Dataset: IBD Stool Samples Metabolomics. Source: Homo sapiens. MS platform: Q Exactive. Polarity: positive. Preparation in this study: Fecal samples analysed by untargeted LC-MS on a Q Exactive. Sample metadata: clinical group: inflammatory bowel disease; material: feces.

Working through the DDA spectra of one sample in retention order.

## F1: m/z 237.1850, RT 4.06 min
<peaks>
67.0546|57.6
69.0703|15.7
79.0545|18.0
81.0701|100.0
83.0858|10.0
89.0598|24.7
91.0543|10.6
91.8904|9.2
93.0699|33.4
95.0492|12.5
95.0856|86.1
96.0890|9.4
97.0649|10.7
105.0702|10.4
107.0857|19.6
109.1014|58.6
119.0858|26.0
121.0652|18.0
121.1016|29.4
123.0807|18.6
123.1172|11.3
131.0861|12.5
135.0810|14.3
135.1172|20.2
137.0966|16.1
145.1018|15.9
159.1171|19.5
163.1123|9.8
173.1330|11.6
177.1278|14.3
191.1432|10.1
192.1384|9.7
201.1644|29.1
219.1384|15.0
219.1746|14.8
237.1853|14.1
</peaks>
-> Composition C15H25O2+; not identified further.
Peak assignments: 67.0546 = C5H7+ | 69.0703 = C5H9+ | 79.0545 = C6H7+ | 81.0701 = C6H9+ | 83.0858 = C6H11+ | 91.0543 = C7H7+ | 93.0699 = C7H9+ | 95.0492 = C6H7O+ | 95.0856 = C7H11+ | 97.0649 = C6H9O+ | 105.0702 = C8H9+ | 107.0857 = C8H11+ | 109.1014 = C8H13+ | 119.0858 = C9H11+ | 121.0652 = C8H9O+ | 121.1016 = C9H13+ | 123.0807 = C8H11O+ | 123.1172 = C9H15+ | 135.0810 = C9H11O+ | 135.1172 = C10H15+ | 137.0966 = C9H13O+ | 159.1171 = C12H15+ (loss of C3H10O2) | 163.1123 = C11H15O+ (loss of C4H10O) | 173.1330 = C13H17+ (loss of C2H8O2) | 177.1278 = C12H17O+ (loss of C3H8O) | 191.1432 = C13H19O+ (loss of C2H6O) | 201.1644 = C15H21+ (loss of 2 H2O) | 219.1746 = C15H23O+ (loss of H2O) | 237.1853 = C15H25O2+ (precursor)

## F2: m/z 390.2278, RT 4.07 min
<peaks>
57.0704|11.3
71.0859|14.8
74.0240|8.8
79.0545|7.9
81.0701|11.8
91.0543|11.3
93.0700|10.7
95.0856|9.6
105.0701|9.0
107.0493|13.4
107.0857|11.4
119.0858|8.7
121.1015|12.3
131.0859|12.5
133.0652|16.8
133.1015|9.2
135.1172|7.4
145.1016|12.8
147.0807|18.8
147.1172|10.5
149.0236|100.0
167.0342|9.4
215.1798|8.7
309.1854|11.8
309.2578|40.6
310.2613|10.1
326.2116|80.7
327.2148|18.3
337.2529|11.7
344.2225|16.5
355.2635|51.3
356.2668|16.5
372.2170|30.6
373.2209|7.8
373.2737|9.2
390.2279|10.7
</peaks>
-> Composition C22H32NO5+; not identified further.
Peak assignments: 57.0704 = C4H9+ | 71.0859 = C5H11+ | 74.0240 = C2H4NO2+ | 79.0545 = C6H7+ | 81.0701 = C6H9+ | 91.0543 = C7H7+ | 93.0700 = C7H9+ | 95.0856 = C7H11+ | 105.0701 = C8H9+ | 107.0493 = C7H7O+ | 107.0857 = C8H11+ | 119.0858 = C9H11+ | 121.1015 = C9H13+ | 131.0859 = C10H11+ | 133.0652 = C9H9O+ | 133.1015 = C10H13+ | 135.1172 = C10H15+ | 145.1016 = C11H13+ | 147.0807 = C10H11O+ | 147.1172 = C11H15+ | 149.0236 = C8H5O3+ | 167.0342 = C8H7O4+ | 215.1798 = C16H23+ | 309.1854 = C21H25O2+ (loss of CH7NO3) | 326.2116 = C21H28NO2+ (loss of CH2O2 + H2O) | 344.2225 = C21H30NO3+ (loss of CH2O2) | 372.2170 = C22H30NO4+ (loss of H2O) | 390.2279 = C22H32NO5+ (precursor)

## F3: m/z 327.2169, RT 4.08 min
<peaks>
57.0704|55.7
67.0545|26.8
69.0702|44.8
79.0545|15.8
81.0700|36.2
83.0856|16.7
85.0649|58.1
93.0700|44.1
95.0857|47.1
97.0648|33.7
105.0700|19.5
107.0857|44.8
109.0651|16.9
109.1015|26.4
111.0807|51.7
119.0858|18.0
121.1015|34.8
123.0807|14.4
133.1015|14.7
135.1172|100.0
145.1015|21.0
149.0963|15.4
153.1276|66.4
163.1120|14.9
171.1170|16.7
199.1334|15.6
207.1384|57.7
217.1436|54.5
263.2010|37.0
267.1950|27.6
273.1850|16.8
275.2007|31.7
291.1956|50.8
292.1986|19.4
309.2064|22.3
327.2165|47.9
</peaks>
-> Precursor ion composition C18H31O5+; no structure assigned. Co-elutes with F2, which gives this ion as a fragment: possibly formed in the source.
Peak assignments: 57.0704 = C4H9+ | 67.0545 = C5H7+ | 69.0702 = C5H9+ | 79.0545 = C6H7+ | 81.0700 = C6H9+ | 83.0856 = C6H11+ | 85.0649 = C5H9O+ | 93.0700 = C7H9+ | 95.0857 = C7H11+ | 97.0648 = C6H9O+ | 105.0700 = C8H9+ | 107.0857 = C8H11+ | 109.0651 = C7H9O+ | 109.1015 = C8H13+ | 111.0807 = C7H11O+ | 119.0858 = C9H11+ | 121.1015 = C9H13+ | 123.0807 = C8H11O+ | 133.1015 = C10H13+ | 135.1172 = C10H15+ | 145.1015 = C11H13+ | 149.0963 = C10H13O+ | 153.1276 = C10H17O+ | 163.1120 = C11H15O+ | 171.1170 = C13H15+ | 199.1334 = C11H19O3+ | 207.1384 = C13H19O2+ | 217.1436 = C11H21O4+ | 263.2010 = C17H27O2+ (loss of CH2O2 + H2O) | 267.1950 = C16H27O3+ (loss of C2H4O2) | 273.1850 = C18H25O2+ (loss of 3 H2O) | 291.1956 = C18H27O3+ (loss of 2 H2O) | 309.2064 = C18H29O4+ (loss of H2O) | 327.2165 = C18H31O5+ (precursor)

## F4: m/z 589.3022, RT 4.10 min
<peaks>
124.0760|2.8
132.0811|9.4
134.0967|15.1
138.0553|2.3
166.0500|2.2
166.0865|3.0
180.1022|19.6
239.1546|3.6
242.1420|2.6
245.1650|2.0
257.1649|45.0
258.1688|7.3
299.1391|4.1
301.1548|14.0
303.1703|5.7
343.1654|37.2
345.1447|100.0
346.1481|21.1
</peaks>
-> C33H41N4O6+; most likely C33H40N4O6 as [M+H]+. No structure assigned. Likely class: Tetrapyrroles and derivatives.
Peak assignments: 132.0811 = C9H10N+ | 134.0967 = C9H12N+ | 180.1022 = C10H14NO2+ | 257.1649 = C16H21N2O+ | 299.1391 = C17H19N2O3+ | 301.1548 = C17H21N2O3+ | 303.1703 = C17H23N2O3+ | 343.1654 = C19H23N2O4+ | 345.1447 = C18H21N2O5+
Candidates for C33H40N4O6 [M+H]+, with the chance of each: C=CC1=C(C)C(=O)NC1Cc1[nH]c(Cc2[nH]c3c(c2C)C(=O)CC3=C2NC(C(=O)O)C(C)C2CCC(=O)O)c(CC)c1C 33% | C=CC1=C(C)C(=O)NC1Cc1[nH]c(Cc2[nH]c3c(c2C)C(=O)CC3=C2NC(CC(=O)O)C(C)C2CC(=O)O)c(CC)c1C 8% | CC=C1C(Cc2[nH]c(Cc3[nH]c(CC4=NC(=O)C(CC)=C4C)c(C)c3CCC(=O)O)c(CCC(=O)O)c2C)=NC(=O)C1C 6% | none of these 53%

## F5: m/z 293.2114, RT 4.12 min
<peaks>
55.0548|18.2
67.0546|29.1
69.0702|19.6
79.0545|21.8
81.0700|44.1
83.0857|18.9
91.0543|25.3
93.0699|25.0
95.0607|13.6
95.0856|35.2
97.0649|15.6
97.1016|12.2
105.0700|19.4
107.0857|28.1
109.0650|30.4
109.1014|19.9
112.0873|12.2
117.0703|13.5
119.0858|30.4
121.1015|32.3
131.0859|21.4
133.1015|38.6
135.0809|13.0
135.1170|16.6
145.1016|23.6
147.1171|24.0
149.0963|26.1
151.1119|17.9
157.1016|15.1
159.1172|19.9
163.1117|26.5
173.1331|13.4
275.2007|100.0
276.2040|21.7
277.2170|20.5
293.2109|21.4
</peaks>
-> Composition C18H29O3+; not identified further.
Peak assignments: 55.0548 = C4H7+ | 67.0546 = C5H7+ | 69.0702 = C5H9+ | 79.0545 = C6H7+ | 81.0700 = C6H9+ | 83.0857 = C6H11+ | 91.0543 = C7H7+ | 93.0699 = C7H9+ | 95.0856 = C7H11+ | 97.0649 = C6H9O+ | 97.1016 = C7H13+ | 105.0700 = C8H9+ | 107.0857 = C8H11+ | 109.0650 = C7H9O+ | 109.1014 = C8H13+ | 117.0703 = C9H9+ | 119.0858 = C9H11+ | 121.1015 = C9H13+ | 131.0859 = C10H11+ | 133.1015 = C10H13+ | 135.0809 = C9H11O+ | 135.1170 = C10H15+ | 145.1016 = C11H13+ | 147.1171 = C11H15+ | 149.0963 = C10H13O+ | 151.1119 = C10H15O+ | 157.1016 = C12H13+ | 159.1172 = C12H15+ | 163.1117 = C11H15O+ | 173.1331 = C13H17+ | 275.2007 = C18H27O2+ (loss of H2O) | 293.2109 = C18H29O3+ (precursor)

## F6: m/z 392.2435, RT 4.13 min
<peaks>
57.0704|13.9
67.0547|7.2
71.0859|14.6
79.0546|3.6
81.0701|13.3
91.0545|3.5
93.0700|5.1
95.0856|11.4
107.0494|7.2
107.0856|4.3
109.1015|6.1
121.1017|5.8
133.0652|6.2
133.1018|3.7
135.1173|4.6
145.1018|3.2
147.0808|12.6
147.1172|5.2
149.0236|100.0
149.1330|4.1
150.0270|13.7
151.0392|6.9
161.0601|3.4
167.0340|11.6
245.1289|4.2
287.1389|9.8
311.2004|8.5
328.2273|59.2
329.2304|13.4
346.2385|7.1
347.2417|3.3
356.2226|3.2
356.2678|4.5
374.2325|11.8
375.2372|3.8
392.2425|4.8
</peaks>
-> C22H34NO5+; most likely C22H33NO5 as [M+H]+. No structure assigned.
Peak assignments: 57.0704 = C4H9+ | 67.0547 = C5H7+ | 71.0859 = C5H11+ | 81.0701 = C6H9+ | 93.0700 = C7H9+ | 95.0856 = C7H11+ | 107.0494 = C7H7O+ | 107.0856 = C8H11+ | 109.1015 = C8H13+ | 121.1017 = C9H13+ | 133.0652 = C9H9O+ | 135.1173 = C10H15+ | 147.0808 = C10H11O+ | 147.1172 = C11H15+ | 149.0236 = C8H5O3+ | 149.1330 = C11H17+ | 151.0392 = C8H7O3+ | 167.0340 = C8H7O4+ | 311.2004 = C21H27O2+ (loss of CH7NO3) | 328.2273 = C21H30NO2+ (loss of CH2O2 + H2O) | 346.2385 = C21H32NO3+ (loss of CH2O2) | 374.2325 = C22H32NO4+ (loss of H2O) | 392.2425 = C22H34NO5+ (precursor)

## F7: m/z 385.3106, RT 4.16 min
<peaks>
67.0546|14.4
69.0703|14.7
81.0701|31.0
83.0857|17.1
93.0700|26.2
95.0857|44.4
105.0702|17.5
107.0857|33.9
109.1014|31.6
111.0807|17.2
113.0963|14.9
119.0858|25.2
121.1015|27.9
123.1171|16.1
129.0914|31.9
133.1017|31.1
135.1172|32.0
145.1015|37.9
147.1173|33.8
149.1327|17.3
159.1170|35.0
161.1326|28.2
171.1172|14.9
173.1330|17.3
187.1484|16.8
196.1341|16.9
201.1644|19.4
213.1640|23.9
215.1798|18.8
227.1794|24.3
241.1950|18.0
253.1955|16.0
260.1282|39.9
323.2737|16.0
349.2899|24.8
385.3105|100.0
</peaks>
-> Composition C26H41O2+; not identified further. Likely class: Steroids and steroid derivatives.
Peak assignments: 67.0546 = C5H7+ | 69.0703 = C5H9+ | 81.0701 = C6H9+ | 83.0857 = C6H11+ | 93.0700 = C7H9+ | 95.0857 = C7H11+ | 105.0702 = C8H9+ | 107.0857 = C8H11+ | 109.1014 = C8H13+ | 111.0807 = C7H11O+ | 113.0963 = C7H13O+ | 119.0858 = C9H11+ | 121.1015 = C9H13+ | 123.1171 = C9H15+ | 129.0914 = C7H13O2+ | 133.1017 = C10H13+ | 135.1172 = C10H15+ | 145.1015 = C11H13+ | 147.1173 = C11H15+ | 149.1327 = C11H17+ | 159.1170 = C12H15+ | 161.1326 = C12H17+ | 171.1172 = C13H15+ | 173.1330 = C13H17+ | 187.1484 = C14H19+ | 201.1644 = C15H21+ | 213.1640 = C16H21+ | 215.1798 = C16H23+ | 227.1794 = C17H23+ | 241.1950 = C18H25+ | 253.1955 = C19H25+ | 323.2737 = C24H35+ (loss of C2H6O2) | 349.2899 = C26H37+ (loss of 2 H2O) | 385.3105 = C26H41O2+ (precursor)

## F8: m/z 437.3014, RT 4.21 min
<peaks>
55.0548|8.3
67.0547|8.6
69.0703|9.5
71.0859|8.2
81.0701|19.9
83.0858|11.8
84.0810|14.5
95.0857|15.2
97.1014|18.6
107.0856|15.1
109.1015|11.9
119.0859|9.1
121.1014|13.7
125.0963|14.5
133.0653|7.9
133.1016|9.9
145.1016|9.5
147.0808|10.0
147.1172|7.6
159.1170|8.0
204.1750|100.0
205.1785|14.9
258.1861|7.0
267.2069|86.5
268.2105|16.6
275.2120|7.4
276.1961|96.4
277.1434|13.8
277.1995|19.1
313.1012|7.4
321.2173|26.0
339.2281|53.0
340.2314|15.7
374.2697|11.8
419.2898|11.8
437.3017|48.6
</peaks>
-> Tentative composition C24H41N2O5+.
Peak assignments: 55.0548 = C4H7+ | 67.0547 = C5H7+ | 69.0703 = C5H9+ | 71.0859 = C5H11+ | 81.0701 = C6H9+ | 83.0858 = C6H11+ | 84.0810 = C5H10N+ | 95.0857 = C7H11+ | 97.1014 = C7H13+ | 107.0856 = C8H11+ | 109.1015 = C8H13+ | 119.0859 = C9H11+ | 121.1014 = C9H13+ | 125.0963 = C8H13O+ | 133.0653 = C9H9O+ | 133.1016 = C10H13+ | 145.1016 = C11H13+ | 147.0808 = C10H11O+ | 147.1172 = C11H15+ | 159.1170 = C12H15+ | 204.1750 = C14H22N+ | 258.1861 = C17H24NO+ | 267.2069 = C15H27N2O2+ | 275.2120 = C17H27N2O+ | 276.1961 = C17H26NO2+ | 277.1434 = C16H21O4+ | 321.2173 = C18H29N2O3+ | 339.2281 = C18H31N2O4+ (loss of C6H10O) | 374.2697 = C23H36NO3+ (loss of CH5NO2) | 419.2898 = C24H39N2O4+ (loss of H2O) | 437.3017 = C24H41N2O5+ (precursor)

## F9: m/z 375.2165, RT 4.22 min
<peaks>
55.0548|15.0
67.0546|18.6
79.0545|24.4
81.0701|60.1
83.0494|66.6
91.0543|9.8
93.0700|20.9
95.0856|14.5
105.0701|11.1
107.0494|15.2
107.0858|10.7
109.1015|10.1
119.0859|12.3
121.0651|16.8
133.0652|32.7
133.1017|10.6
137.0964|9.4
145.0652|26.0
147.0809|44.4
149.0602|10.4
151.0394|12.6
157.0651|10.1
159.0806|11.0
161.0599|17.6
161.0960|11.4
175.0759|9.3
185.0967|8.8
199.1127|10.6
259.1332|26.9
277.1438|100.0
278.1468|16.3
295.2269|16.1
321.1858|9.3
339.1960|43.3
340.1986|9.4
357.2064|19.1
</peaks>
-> Composition C22H31O5+; not identified further.
Peak assignments: 55.0548 = C4H7+ | 67.0546 = C5H7+ | 79.0545 = C6H7+ | 81.0701 = C6H9+ | 83.0494 = C5H7O+ | 91.0543 = C7H7+ | 93.0700 = C7H9+ | 95.0856 = C7H11+ | 105.0701 = C8H9+ | 107.0494 = C7H7O+ | 107.0858 = C8H11+ | 109.1015 = C8H13+ | 119.0859 = C9H11+ | 121.0651 = C8H9O+ | 133.0652 = C9H9O+ | 133.1017 = C10H13+ | 137.0964 = C9H13O+ | 145.0652 = C10H9O+ | 147.0809 = C10H11O+ | 149.0602 = C9H9O2+ | 151.0394 = C8H7O3+ | 157.0651 = C11H9O+ | 159.0806 = C11H11O+ | 161.0599 = C10H9O2+ | 161.0960 = C11H13O+ | 175.0759 = C11H11O2+ | 185.0967 = C13H13O+ | 199.1127 = C14H15O+ | 259.1332 = C16H19O3+ | 277.1438 = C16H21O4+ (loss of C6H10O) | 321.1858 = C22H25O2+ (loss of 3 H2O) | 339.1960 = C22H27O3+ (loss of 2 H2O) | 357.2064 = C22H29O4+ (loss of H2O)

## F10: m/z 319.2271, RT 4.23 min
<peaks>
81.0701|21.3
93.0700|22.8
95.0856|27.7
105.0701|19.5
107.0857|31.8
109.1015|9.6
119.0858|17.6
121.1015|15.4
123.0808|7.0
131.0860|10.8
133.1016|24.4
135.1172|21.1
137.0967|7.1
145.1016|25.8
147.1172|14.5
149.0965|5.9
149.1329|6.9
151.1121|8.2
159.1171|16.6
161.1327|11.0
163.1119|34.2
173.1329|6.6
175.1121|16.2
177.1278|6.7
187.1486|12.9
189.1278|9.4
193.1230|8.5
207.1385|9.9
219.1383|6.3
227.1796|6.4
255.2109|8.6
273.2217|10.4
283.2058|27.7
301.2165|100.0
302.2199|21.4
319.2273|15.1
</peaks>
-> Composition C20H31O3+; not identified further.
Peak assignments: 81.0701 = C6H9+ | 93.0700 = C7H9+ | 95.0856 = C7H11+ | 105.0701 = C8H9+ | 107.0857 = C8H11+ | 109.1015 = C8H13+ | 119.0858 = C9H11+ | 121.1015 = C9H13+ | 123.0808 = C8H11O+ | 131.0860 = C10H11+ | 133.1016 = C10H13+ | 135.1172 = C10H15+ | 137.0967 = C9H13O+ | 145.1016 = C11H13+ | 147.1172 = C11H15+ | 149.0965 = C10H13O+ | 149.1329 = C11H17+ | 151.1121 = C10H15O+ | 159.1171 = C12H15+ | 161.1327 = C12H17+ | 163.1119 = C11H15O+ | 173.1329 = C13H17+ | 175.1121 = C12H15O+ | 177.1278 = C12H17O+ | 187.1486 = C14H19+ | 189.1278 = C13H17O+ | 193.1230 = C12H17O2+ | 207.1385 = C13H19O2+ | 219.1383 = C14H19O2+ | 227.1796 = C17H23+ (loss of C3H8O3) | 255.2109 = C19H27+ (loss of CH2O2 + H2O) | 273.2217 = C19H29O+ (loss of CH2O2) | 283.2058 = C20H27O+ (loss of 2 H2O) | 301.2165 = C20H29O2+ (loss of H2O) | 319.2273 = C20H31O3+ (precursor)

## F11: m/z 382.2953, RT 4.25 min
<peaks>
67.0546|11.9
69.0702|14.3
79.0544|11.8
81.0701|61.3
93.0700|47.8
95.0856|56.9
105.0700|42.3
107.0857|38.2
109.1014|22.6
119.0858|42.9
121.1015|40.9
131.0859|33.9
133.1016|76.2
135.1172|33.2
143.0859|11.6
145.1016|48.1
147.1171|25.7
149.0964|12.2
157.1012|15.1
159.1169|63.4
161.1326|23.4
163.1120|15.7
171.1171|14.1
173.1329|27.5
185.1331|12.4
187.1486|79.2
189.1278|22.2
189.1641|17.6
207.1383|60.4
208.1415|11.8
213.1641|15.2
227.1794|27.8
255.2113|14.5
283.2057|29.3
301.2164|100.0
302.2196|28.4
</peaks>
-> C22H40NO4+; most likely C22H36O4 as [M+NH4]+. No structure assigned.
Peak assignments: 67.0546 = C5H7+ | 69.0702 = C5H9+ | 79.0544 = C6H7+ | 81.0701 = C6H9+ | 93.0700 = C7H9+ | 95.0856 = C7H11+ | 105.0700 = C8H9+ | 107.0857 = C8H11+ | 109.1014 = C8H13+ | 119.0858 = C9H11+ | 121.1015 = C9H13+ | 131.0859 = C10H11+ | 133.1016 = C10H13+ | 135.1172 = C10H15+ | 143.0859 = C11H11+ | 145.1016 = C11H13+ | 147.1171 = C11H15+ | 149.0964 = C10H13O+ | 157.1012 = C12H13+ | 159.1169 = C12H15+ | 161.1326 = C12H17+ | 163.1120 = C11H15O+ | 171.1171 = C13H15+ | 173.1329 = C13H17+ | 185.1331 = C14H17+ | 187.1486 = C14H19+ | 189.1278 = C13H17O+ | 189.1641 = C14H21+ | 207.1383 = C13H19O2+ | 255.2113 = C19H27+ | 283.2057 = C20H27O+ (loss of C2H13NO3) | 301.2164 = C20H29O2+ (loss of C2H11NO2)

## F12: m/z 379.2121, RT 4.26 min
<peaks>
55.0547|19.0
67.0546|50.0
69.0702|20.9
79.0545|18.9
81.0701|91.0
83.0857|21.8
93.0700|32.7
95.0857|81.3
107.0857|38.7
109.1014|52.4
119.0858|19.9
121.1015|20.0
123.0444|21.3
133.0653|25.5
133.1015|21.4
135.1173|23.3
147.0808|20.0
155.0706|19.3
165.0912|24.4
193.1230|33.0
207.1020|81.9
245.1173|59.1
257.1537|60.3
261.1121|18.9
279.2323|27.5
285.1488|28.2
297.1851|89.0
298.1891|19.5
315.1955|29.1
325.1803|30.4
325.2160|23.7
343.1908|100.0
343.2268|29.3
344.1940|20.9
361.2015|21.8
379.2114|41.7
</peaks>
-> Tentative composition C21H31O6+.
Peak assignments: 55.0547 = C4H7+ | 67.0546 = C5H7+ | 69.0702 = C5H9+ | 79.0545 = C6H7+ | 81.0701 = C6H9+ | 83.0857 = C6H11+ | 93.0700 = C7H9+ | 95.0857 = C7H11+ | 107.0857 = C8H11+ | 109.1014 = C8H13+ | 119.0858 = C9H11+ | 121.1015 = C9H13+ | 123.0444 = C7H7O2+ | 133.0653 = C9H9O+ | 133.1015 = C10H13+ | 135.1173 = C10H15+ | 147.0808 = C10H11O+ | 155.0706 = C8H11O3+ | 165.0912 = C10H13O2+ | 193.1230 = C12H17O2+ | 207.1020 = C12H15O3+ | 245.1173 = C15H17O3+ | 257.1537 = C17H21O2+ | 261.1121 = C15H17O4+ | 279.2323 = C18H31O2+ (loss of C3O4) | 285.1488 = C18H21O3+ (loss of C3H10O3) | 297.1851 = C20H25O2+ (loss of CH6O4) | 315.1955 = C20H27O3+ (loss of CH2O2 + H2O) | 325.1803 = C21H25O3+ (loss of 3 H2O) | 343.1908 = C21H27O4+ (loss of 2 H2O) | 361.2015 = C21H29O5+ (loss of H2O) | 379.2114 = C21H31O6+ (precursor)

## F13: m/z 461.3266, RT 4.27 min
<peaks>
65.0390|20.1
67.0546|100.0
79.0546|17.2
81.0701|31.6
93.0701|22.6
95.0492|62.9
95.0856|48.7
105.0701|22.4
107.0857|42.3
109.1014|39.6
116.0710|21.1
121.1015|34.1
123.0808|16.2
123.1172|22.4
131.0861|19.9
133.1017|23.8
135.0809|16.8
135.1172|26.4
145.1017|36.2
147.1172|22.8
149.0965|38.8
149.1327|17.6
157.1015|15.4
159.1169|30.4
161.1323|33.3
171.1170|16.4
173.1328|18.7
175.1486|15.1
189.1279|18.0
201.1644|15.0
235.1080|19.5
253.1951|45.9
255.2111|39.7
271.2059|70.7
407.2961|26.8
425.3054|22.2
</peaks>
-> Formula only (level 4): ion C28H45O5+; adduct uncertain.
Peak assignments: 65.0390 = C5H5+ | 67.0546 = C5H7+ | 79.0546 = C6H7+ | 81.0701 = C6H9+ | 93.0701 = C7H9+ | 95.0492 = C6H7O+ | 95.0856 = C7H11+ | 105.0701 = C8H9+ | 107.0857 = C8H11+ | 109.1014 = C8H13+ | 121.1015 = C9H13+ | 123.0808 = C8H11O+ | 123.1172 = C9H15+ | 131.0861 = C10H11+ | 133.1017 = C10H13+ | 135.0809 = C9H11O+ | 135.1172 = C10H15+ | 145.1017 = C11H13+ | 147.1172 = C11H15+ | 149.0965 = C10H13O+ | 149.1327 = C11H17+ | 157.1015 = C12H13+ | 159.1169 = C12H15+ | 161.1323 = C12H17+ | 171.1170 = C13H15+ | 173.1328 = C13H17+ | 175.1486 = C13H19+ | 189.1279 = C13H17O+ | 201.1644 = C15H21+ | 253.1951 = C19H25+ | 255.2111 = C19H27+ | 271.2059 = C19H27O+ | 407.2961 = C28H39O2+ (loss of 3 H2O) | 425.3054 = C28H41O3+ (loss of 2 H2O)

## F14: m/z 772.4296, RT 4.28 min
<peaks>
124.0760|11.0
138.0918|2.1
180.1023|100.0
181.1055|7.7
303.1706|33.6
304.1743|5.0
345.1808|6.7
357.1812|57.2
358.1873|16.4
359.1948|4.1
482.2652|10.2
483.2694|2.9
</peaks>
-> Not annotated.

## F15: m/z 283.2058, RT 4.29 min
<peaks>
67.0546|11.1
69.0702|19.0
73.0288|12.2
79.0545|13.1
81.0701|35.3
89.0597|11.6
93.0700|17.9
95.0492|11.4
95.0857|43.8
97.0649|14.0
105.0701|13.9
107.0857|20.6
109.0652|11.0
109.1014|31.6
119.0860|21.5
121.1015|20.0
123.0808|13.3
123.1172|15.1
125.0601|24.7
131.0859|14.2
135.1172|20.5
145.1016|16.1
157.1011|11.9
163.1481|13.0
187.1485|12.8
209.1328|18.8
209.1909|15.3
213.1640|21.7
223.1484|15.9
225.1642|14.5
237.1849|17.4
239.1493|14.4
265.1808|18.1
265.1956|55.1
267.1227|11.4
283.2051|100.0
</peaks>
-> Composition C20H27O+; not identified further.
Peak assignments: 67.0546 = C5H7+ | 69.0702 = C5H9+ | 79.0545 = C6H7+ | 81.0701 = C6H9+ | 93.0700 = C7H9+ | 95.0492 = C6H7O+ | 95.0857 = C7H11+ | 97.0649 = C6H9O+ | 105.0701 = C8H9+ | 107.0857 = C8H11+ | 109.0652 = C7H9O+ | 109.1014 = C8H13+ | 119.0860 = C9H11+ | 121.1015 = C9H13+ | 123.0808 = C8H11O+ | 123.1172 = C9H15+ | 131.0859 = C10H11+ | 135.1172 = C10H15+ | 145.1016 = C11H13+ | 157.1011 = C12H13+ | 163.1481 = C12H19+ | 187.1485 = C14H19+ (loss of C6H8O) | 209.1328 = C16H17+ (loss of C4H10O) | 213.1640 = C16H21+ (loss of C4H6O) | 223.1484 = C17H19+ (loss of C3H8O) | 225.1642 = C17H21+ (loss of C3H6O) | 265.1956 = C20H25+ (loss of H2O) | 283.2051 = C20H27O+ (precursor)

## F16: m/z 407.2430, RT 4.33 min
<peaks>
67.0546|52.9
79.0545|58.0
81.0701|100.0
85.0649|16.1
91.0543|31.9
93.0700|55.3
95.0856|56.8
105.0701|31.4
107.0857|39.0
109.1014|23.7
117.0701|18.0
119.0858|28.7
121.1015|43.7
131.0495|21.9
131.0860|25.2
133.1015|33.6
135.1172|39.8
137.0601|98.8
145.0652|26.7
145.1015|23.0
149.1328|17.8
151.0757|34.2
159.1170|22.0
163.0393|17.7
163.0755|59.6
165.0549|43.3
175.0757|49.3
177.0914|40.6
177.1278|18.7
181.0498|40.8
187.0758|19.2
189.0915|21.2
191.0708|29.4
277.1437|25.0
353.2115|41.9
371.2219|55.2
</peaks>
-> C23H35O6+; most likely C23H34O6 as [M+H]+. No structure assigned.
Peak assignments: 67.0546 = C5H7+ | 79.0545 = C6H7+ | 81.0701 = C6H9+ | 85.0649 = C5H9O+ | 91.0543 = C7H7+ | 93.0700 = C7H9+ | 95.0856 = C7H11+ | 105.0701 = C8H9+ | 107.0857 = C8H11+ | 109.1014 = C8H13+ | 117.0701 = C9H9+ | 119.0858 = C9H11+ | 121.1015 = C9H13+ | 131.0495 = C9H7O+ | 131.0860 = C10H11+ | 133.1015 = C10H13+ | 135.1172 = C10H15+ | 137.0601 = C8H9O2+ | 145.0652 = C10H9O+ | 145.1015 = C11H13+ | 149.1328 = C11H17+ | 151.0757 = C9H11O2+ | 159.1170 = C12H15+ | 163.0393 = C9H7O3+ | 163.0755 = C10H11O2+ | 165.0549 = C9H9O3+ | 175.0757 = C11H11O2+ | 177.0914 = C11H13O2+ | 177.1278 = C12H17O+ | 181.0498 = C9H9O4+ | 187.0758 = C12H11O2+ | 189.0915 = C12H13O2+ | 191.0708 = C11H11O3+ | 277.1437 = C16H21O4+ | 353.2115 = C23H29O3+ (loss of 3 H2O) | 371.2219 = C23H31O4+ (loss of 2 H2O)

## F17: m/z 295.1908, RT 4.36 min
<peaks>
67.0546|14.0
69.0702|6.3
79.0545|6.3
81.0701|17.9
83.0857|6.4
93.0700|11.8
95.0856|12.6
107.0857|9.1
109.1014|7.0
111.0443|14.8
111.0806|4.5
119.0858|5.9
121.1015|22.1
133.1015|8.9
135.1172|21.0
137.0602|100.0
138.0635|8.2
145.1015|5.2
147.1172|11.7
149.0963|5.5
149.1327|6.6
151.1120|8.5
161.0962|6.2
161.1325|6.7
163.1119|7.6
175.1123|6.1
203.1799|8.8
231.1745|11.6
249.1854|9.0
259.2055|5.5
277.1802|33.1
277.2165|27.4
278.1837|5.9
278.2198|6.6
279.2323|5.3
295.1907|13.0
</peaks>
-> Composition C17H27O4+; not identified further.
Peak assignments: 67.0546 = C5H7+ | 69.0702 = C5H9+ | 79.0545 = C6H7+ | 81.0701 = C6H9+ | 83.0857 = C6H11+ | 93.0700 = C7H9+ | 95.0856 = C7H11+ | 107.0857 = C8H11+ | 109.1014 = C8H13+ | 111.0443 = C6H7O2+ | 111.0806 = C7H11O+ | 119.0858 = C9H11+ | 121.1015 = C9H13+ | 133.1015 = C10H13+ | 135.1172 = C10H15+ | 137.0602 = C8H9O2+ | 145.1015 = C11H13+ | 147.1172 = C11H15+ | 149.0963 = C10H13O+ | 149.1327 = C11H17+ | 151.1120 = C10H15O+ | 161.0962 = C11H13O+ | 161.1325 = C12H17+ | 163.1119 = C11H15O+ | 175.1123 = C12H15O+ | 203.1799 = C15H23+ (loss of C2H4O4) | 231.1745 = C16H23O+ (loss of CH2O2 + H2O) | 249.1854 = C16H25O2+ (loss of CH2O2) | 277.1802 = C17H25O3+ (loss of H2O) | 295.1907 = C17H27O4+ (precursor)

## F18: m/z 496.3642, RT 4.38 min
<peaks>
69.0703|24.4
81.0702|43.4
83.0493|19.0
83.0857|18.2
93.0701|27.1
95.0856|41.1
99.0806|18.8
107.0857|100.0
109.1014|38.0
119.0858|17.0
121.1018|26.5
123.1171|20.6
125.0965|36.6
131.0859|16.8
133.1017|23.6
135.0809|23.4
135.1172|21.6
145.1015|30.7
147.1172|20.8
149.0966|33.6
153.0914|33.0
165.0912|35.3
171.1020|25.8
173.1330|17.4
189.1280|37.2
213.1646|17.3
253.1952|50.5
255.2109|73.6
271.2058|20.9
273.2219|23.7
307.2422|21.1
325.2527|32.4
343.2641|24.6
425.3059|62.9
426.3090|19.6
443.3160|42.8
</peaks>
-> C28H50NO6+; most likely C28H46O6 as [M+NH4]+. No structure assigned. Likely class: Steroids and steroid derivatives.
Peak assignments: 69.0703 = C5H9+ | 81.0702 = C6H9+ | 83.0493 = C5H7O+ | 83.0857 = C6H11+ | 93.0701 = C7H9+ | 95.0856 = C7H11+ | 99.0806 = C6H11O+ | 107.0857 = C8H11+ | 109.1014 = C8H13+ | 119.0858 = C9H11+ | 121.1018 = C9H13+ | 123.1171 = C9H15+ | 125.0965 = C8H13O+ | 131.0859 = C10H11+ | 133.1017 = C10H13+ | 135.0809 = C9H11O+ | 135.1172 = C10H15+ | 145.1015 = C11H13+ | 147.1172 = C11H15+ | 149.0966 = C10H13O+ | 153.0914 = C9H13O2+ | 165.0912 = C10H13O2+ | 171.1020 = C9H15O3+ | 173.1330 = C13H17+ | 189.1280 = C13H17O+ | 213.1646 = C16H21+ | 253.1952 = C19H25+ | 255.2109 = C19H27+ | 271.2058 = C19H27O+ | 273.2219 = C19H29O+ | 425.3059 = C28H41O3+ (loss of H9NO3) | 443.3160 = C28H43O4+ (loss of 2 H2O + NH3)
